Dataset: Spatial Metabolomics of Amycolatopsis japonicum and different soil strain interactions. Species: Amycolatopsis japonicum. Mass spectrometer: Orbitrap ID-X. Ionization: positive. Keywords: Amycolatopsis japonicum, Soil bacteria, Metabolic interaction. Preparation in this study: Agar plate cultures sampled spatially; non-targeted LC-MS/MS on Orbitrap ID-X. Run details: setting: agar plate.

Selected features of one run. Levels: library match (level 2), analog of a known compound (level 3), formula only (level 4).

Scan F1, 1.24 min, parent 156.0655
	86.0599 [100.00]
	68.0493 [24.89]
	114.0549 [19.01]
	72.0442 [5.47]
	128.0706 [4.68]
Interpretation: Assigned ions: 114.0549 C5H8NO2+, 86.0599 C4H8NO+, 72.0442 C3H6NO+, 68.0493 C4H6N+. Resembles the [M+H-H2O]+ spectrum of Alaremycin 2 (CC(=O)NC(C)C(=O)CCC(=O)O, m/z 170.0812); the precursor differs by -CH2. Ion formula C7H10NO3+. The link is tentative.

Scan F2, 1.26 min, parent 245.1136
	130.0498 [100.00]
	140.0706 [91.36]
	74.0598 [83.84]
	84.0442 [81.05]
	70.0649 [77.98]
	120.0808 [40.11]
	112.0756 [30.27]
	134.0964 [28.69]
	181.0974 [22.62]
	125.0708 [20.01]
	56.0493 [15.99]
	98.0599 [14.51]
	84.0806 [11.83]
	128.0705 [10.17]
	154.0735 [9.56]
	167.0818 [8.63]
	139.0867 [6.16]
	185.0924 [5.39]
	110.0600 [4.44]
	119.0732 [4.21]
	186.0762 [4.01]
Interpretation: Composition C10H17N2O5+; not identified further. Likely class: Carboxylic acids and derivatives. Estimated probability 0.93.

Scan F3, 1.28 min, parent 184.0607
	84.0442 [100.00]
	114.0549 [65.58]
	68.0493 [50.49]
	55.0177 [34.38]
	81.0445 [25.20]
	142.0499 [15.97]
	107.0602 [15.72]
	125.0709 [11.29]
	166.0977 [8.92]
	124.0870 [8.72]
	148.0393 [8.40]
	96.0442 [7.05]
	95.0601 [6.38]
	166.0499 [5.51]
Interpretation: Composition C8H10NO4+; not identified further. Estimated probability 0.99.

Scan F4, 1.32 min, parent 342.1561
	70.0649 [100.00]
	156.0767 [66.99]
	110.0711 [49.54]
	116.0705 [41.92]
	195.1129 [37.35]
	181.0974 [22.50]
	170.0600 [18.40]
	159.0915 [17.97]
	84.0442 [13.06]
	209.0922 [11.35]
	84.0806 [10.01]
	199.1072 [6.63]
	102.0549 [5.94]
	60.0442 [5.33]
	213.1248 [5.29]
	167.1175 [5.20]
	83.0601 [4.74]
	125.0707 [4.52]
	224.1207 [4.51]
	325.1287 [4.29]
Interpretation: Ion formula probably C17H20N5O3+. Estimated probability 0.81.

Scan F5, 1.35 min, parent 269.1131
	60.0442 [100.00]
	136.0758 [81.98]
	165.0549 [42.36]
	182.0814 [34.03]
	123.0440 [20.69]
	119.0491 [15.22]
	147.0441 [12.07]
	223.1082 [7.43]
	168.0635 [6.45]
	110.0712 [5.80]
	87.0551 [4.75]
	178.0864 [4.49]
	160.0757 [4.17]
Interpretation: Ser-Tyr, C12H16N2O5, [M+H]+, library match (level 2). SMILES NC(CO)C(=O)NC(Cc1ccc(O)cc1)C(=O)O. (Organic acids and derivatives / Carboxylic acids and derivatives)

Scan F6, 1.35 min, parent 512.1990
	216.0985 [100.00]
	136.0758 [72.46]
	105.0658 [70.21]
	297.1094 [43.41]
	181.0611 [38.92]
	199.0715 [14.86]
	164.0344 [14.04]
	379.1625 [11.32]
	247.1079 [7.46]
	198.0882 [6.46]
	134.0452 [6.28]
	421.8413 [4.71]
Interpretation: Ion C21H30N5O10+, likely [M+H]+ of C21H29N5O10; structure open. Likely class: Polypeptides. Estimated probability 0.99.
Chance of each structure for C21H29N5O10 [M+H]+: NC(=O)CCC(NC(=O)C(N)CO)C(=O)NC(Cc1ccc(O)cc1)C(=O)NC(CC(=O)O)C(=O)O (in silico): 0.19; something else: 0.81

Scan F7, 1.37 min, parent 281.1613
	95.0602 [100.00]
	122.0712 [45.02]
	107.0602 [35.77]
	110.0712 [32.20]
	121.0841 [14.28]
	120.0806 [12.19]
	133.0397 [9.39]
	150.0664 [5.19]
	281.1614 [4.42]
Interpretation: Ion C13H21N4O3+, likely [M+H]+ of C13H20N4O3; structure open. Likely class: Carboxylic acids and derivatives. Estimated probability 0.97.

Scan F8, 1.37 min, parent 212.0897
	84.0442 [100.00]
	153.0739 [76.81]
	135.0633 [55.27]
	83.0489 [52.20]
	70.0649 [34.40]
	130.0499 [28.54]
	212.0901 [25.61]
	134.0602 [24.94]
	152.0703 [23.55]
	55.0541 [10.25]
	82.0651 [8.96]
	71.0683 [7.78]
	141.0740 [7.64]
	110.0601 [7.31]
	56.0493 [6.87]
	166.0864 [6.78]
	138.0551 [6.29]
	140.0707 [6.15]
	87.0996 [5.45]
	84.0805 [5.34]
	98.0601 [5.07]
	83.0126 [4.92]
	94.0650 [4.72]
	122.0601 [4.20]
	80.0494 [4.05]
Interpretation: Ion C8H15NNaO4+, likely [M+Na]+ of C8H15NO4; structure open. Another ion of the same compound would help confirm this. Estimated probability 0.91.

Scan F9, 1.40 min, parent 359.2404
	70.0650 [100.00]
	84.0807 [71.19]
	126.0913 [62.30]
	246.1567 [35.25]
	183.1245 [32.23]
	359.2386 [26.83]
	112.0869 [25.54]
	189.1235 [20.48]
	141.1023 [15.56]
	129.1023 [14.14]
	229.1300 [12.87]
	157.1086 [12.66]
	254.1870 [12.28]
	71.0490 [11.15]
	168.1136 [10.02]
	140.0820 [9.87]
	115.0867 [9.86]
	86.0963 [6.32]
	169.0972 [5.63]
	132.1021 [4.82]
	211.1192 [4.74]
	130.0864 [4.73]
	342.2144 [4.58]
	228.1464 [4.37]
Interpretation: Fragments: 246.1567 C9H20N5O3+, 183.1245 C8H15N4O+, 126.0913 C7H12NO+, 112.0869 C5H10N3+, 84.0807 C5H10N+, 70.0650 C4H8N+. Ion C15H31N6O4+, likely [M+H]+ of C15H30N6O4; structure open. Likely class: Polypeptides. Estimated probability 0.99.

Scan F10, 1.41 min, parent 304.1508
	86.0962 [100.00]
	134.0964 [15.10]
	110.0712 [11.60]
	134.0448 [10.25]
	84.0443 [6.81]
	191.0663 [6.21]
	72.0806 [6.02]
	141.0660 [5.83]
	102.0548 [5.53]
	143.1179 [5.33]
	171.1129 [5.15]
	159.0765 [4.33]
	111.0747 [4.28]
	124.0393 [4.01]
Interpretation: Peaks explained: 134.0964 C9H12N+, 86.0962 C5H12N+. Ion C12H22N3O6+, likely [M+H]+ of C12H21N3O6; structure open. Estimated probability 1.00.
Chance of each structure for C12H21N3O6 [M+H]+: Leu-Gly-Asp, CC(C)CC(N)C(=O)NCC(=O)NC(CC(=O)O)C(=O)O: 0.07; Ile-Gly-Asp, CCC(C)C(N)C(=O)NCC(=O)NC(CC(=O)O)C(=O)O: 0.06; something else: 0.87

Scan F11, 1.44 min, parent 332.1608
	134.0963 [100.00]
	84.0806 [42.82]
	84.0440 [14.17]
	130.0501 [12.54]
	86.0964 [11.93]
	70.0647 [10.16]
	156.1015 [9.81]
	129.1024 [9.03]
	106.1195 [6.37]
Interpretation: Ion formula probably C17H22N3O4+. Estimated probability 0.78.

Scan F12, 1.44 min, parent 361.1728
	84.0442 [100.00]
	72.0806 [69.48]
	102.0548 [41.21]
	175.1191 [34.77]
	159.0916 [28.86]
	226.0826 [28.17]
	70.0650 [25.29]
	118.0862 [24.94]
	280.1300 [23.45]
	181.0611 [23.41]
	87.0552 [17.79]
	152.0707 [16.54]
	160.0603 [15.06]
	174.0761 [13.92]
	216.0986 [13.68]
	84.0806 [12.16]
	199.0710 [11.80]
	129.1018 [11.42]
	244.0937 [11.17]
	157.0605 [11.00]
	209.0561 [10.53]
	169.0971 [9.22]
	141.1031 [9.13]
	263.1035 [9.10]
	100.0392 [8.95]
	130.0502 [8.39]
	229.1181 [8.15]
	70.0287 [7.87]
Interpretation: Ion C14H25N4O7+, likely [M+H]+ of C14H24N4O7; structure open. Estimated probability 0.95.
Chance of each structure for C14H24N4O7 [M+H]+: Glu-Asn-Val, CC(C)C(NC(=O)C(CC(N)=O)NC(=O)C(N)CCC(=O)O)C(=O)O: 0.53; something else: 0.47

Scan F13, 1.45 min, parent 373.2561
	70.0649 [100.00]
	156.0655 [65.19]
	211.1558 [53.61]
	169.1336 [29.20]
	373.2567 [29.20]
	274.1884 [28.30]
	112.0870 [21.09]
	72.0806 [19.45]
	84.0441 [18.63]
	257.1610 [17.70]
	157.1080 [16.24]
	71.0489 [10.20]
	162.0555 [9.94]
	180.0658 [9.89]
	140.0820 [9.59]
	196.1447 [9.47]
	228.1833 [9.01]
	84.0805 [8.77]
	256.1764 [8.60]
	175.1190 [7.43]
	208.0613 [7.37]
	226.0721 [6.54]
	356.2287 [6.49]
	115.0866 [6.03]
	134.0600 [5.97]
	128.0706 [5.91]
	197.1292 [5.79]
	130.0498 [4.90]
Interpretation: Ion C16H33N6O4+, likely [M+H]+ of C16H32N6O4; structure open. Estimated probability 0.94.
Chance of each structure for C16H32N6O4 [M+H]+: Arg-Val-Val, CC(C)C(NC(=O)C(NC(=O)C(N)CCCN=C(N)N)C(C)C)C(=O)O: 0.50; something else: 0.50

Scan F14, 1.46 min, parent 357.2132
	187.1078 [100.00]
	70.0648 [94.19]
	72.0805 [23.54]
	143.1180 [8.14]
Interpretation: Ion C16H29N4O5+, likely [M+H]+ of C16H28N4O5; structure open. Likely class: Polypeptides. Estimated probability 1.00.
Chance of each structure for C16H28N4O5 [M+H]+: CC(NC(=O)C1CCCN1C(=O)C(C)NC(=O)C(N)C(C)C)C(=O)O: 0.48; CC(N)C(=O)NC(C(=O)N1CCCC1C(=O)NC(C)C(=O)O)C(C)C: 0.15; something else: 0.37

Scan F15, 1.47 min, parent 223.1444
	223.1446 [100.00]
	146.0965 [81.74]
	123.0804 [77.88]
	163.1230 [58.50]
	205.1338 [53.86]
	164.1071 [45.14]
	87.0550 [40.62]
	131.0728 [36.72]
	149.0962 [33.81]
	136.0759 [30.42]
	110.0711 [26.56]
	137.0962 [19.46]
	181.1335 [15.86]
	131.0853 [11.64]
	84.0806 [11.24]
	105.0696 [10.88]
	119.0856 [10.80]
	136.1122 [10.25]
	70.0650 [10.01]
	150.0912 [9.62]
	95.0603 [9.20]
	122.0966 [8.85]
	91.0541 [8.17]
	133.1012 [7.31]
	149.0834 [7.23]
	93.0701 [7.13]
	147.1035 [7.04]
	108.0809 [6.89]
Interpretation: Fragments: 163.1230 C10H15N2+, 146.0965 C10H12N+, 123.0804 C8H11O+. Composition C12H19N2O2+; not identified further. Estimated probability 0.98.

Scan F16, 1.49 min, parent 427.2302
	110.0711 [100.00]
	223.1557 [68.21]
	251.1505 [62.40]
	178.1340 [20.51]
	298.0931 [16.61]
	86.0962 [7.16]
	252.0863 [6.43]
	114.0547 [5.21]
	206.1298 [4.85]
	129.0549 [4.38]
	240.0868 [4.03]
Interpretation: Ion C18H31N6O6+, likely [M+H]+ of C18H30N6O6; structure open. Likely class: Polypeptides. Estimated probability 0.98.

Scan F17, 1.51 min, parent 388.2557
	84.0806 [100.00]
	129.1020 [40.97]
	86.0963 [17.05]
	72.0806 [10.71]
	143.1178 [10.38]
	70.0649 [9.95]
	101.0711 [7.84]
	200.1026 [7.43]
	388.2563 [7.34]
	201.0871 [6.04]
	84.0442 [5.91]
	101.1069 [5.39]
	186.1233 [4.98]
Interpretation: Ion C17H34N5O5+, likely [M+H]+ of C17H33N5O5; structure open. Likely class: Polypeptides. Estimated probability 0.94.
Chance of each structure for C17H33N5O5 [M+H]+: Lys-Leu-Gln, CC(C)CC(NC(=O)C(N)CCCCN)C(=O)NC(CCC(N)=O)C(=O)O: 0.08; Lys-Ile-Gln, CCC(C)C(NC(=O)C(N)CCCCN)C(=O)NC(CCC(N)=O)C(=O)O: 0.03; something else: 0.89

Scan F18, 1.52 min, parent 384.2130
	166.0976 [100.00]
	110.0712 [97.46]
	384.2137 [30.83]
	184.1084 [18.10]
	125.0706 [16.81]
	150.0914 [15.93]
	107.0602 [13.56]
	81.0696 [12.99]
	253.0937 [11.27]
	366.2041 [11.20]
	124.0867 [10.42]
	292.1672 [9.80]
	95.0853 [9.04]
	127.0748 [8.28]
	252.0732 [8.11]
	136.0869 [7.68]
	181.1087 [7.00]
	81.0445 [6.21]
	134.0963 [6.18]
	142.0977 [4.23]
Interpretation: Ion C18H30N3O6+, likely [M+H]+ of C18H29N3O6; structure open. Estimated probability 0.93.

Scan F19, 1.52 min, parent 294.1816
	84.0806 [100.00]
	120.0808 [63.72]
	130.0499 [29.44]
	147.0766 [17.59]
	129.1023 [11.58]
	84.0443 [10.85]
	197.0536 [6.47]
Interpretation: Ion C15H24N3O3+, likely [M+H]+ of C15H23N3O3; structure open. Likely class: Carboxylic acids and derivatives. Estimated probability 0.98.
Chance of each structure for C15H23N3O3 [M+H]+: Lysylphenylalanine, NCCCCC(N)C(=O)NC(Cc1ccccc1)C(=O)O: 0.47; phenylalanyllysine, NCCCCC(NC(=O)C(N)Cc1ccccc1)C(=O)O: 0.11; something else: 0.42

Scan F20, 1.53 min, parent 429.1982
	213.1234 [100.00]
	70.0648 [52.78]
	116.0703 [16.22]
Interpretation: Ion C18H29N4O8+, likely [M+H]+ of C18H28N4O8; structure open. Likely class: Polypeptides. Estimated probability 0.99.
Chance of each structure for C18H28N4O8 [M+H]+: CC(O)C(N)C(=O)NC(CC(=O)O)C(=O)N1CCCC1C(=O)N1CCCC1C(=O)O (in silico): 0.15; CC(O)C(NC(=O)C(N)CC(=O)O)C(=O)N1CCCC1C(=O)N1CCCC1C(=O)O (in silico): 0.04; something else: 0.81
